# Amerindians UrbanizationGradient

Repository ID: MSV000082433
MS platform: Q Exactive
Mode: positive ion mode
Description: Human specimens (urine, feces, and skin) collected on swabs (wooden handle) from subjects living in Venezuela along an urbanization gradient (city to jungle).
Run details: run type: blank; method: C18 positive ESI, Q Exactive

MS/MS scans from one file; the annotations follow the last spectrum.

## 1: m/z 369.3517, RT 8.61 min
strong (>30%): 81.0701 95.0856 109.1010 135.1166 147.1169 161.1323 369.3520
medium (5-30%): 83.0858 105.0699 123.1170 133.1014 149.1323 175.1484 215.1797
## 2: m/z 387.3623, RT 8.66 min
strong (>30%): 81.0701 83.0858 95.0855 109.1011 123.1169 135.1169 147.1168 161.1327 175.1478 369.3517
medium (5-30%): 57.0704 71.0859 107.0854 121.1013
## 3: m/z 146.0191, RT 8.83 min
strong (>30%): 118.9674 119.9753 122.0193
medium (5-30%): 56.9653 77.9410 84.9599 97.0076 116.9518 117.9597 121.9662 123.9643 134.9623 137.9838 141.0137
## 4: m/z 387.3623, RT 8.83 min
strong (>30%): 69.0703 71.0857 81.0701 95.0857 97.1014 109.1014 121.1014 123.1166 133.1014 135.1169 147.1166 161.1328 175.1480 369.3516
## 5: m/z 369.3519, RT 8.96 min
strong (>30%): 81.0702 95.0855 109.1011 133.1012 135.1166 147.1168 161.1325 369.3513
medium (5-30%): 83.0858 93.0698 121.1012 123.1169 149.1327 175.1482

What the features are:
1 (369.3517): The ion is C27H45+.
Peak assignments: 81.0701 C6H9+ | 83.0858 C6H11+ | 95.0856 C7H11+ | 105.0699 C8H9+ | 109.1010 C8H13+ | 123.1170 C9H15+ | 135.1166 C10H15+ | 147.1169 C11H15+ | 149.1323 C11H17+ | 161.1323 C12H17+ | 175.1484 C13H19+ | 215.1797 C16H23+ | 369.3520 precursor
2 (387.3623): Likely formula C27H46O ([M+H]+, ion C27H47O+).
Peak assignments: 57.0704 C4H9+ | 71.0859 C5H11+ | 81.0701 C6H9+ | 83.0858 C6H11+ | 95.0855 C7H11+ | 107.0854 C8H11+ | 109.1011 C8H13+ | 123.1169 C9H15+ | 135.1169 C10H15+ | 147.1168 C11H15+ | 161.1327 C12H17+ | 175.1478 C13H19+ | 369.3517 C27H45+ (loss of H2O)
Structure candidates for C27H46O [M+H]+, most likely first: 0.15 Cholestan-3-One, CC(C)CCCC(C)C1CCC2C3CCC4CC(=O)CCC4(C)C3CCC12C | 0.05 CC(C)CCCC(C)C1CCC2C3CCC4CC(O)CCC45CC35CCC12C | 0.80 other
3 (146.0191): Unknown.
4 (387.3623): Likely formula C27H46O ([M+H]+, ion C27H47O+). Class: Steroids and steroid derivatives.
Peak assignments: 69.0703 C5H9+ | 71.0857 C5H11+ | 81.0701 C6H9+ | 95.0857 C7H11+ | 97.1014 C7H13+ | 109.1014 C8H13+ | 123.1166 C9H15+ | 135.1169 C10H15+ | 147.1166 C11H15+ | 161.1328 C12H17+ | 175.1480 C13H19+ | 369.3516 C27H45+ (loss of H2O)
Structure candidates for C27H46O [M+H]+, most likely first: 0.15 Cholestan-3-One, CC(C)CCCC(C)C1CCC2C3CCC4CC(=O)CCC4(C)C3CCC12C | 0.05 CC(C)CCCC(C)C1CCC2C3CCC4CC(O)CCC45CC35CCC12C | 0.80 other
5 (369.3519): The ion is C27H45+.
Peak assignments: 81.0702 C6H9+ | 83.0858 C6H11+ | 93.0698 C7H9+ | 95.0855 C7H11+ | 109.1011 C8H13+ | 123.1169 C9H15+ | 135.1166 C10H15+ | 147.1168 C11H15+ | 149.1327 C11H17+ | 161.1325 C12H17+ | 175.1482 C13H19+ | 369.3513 precursor
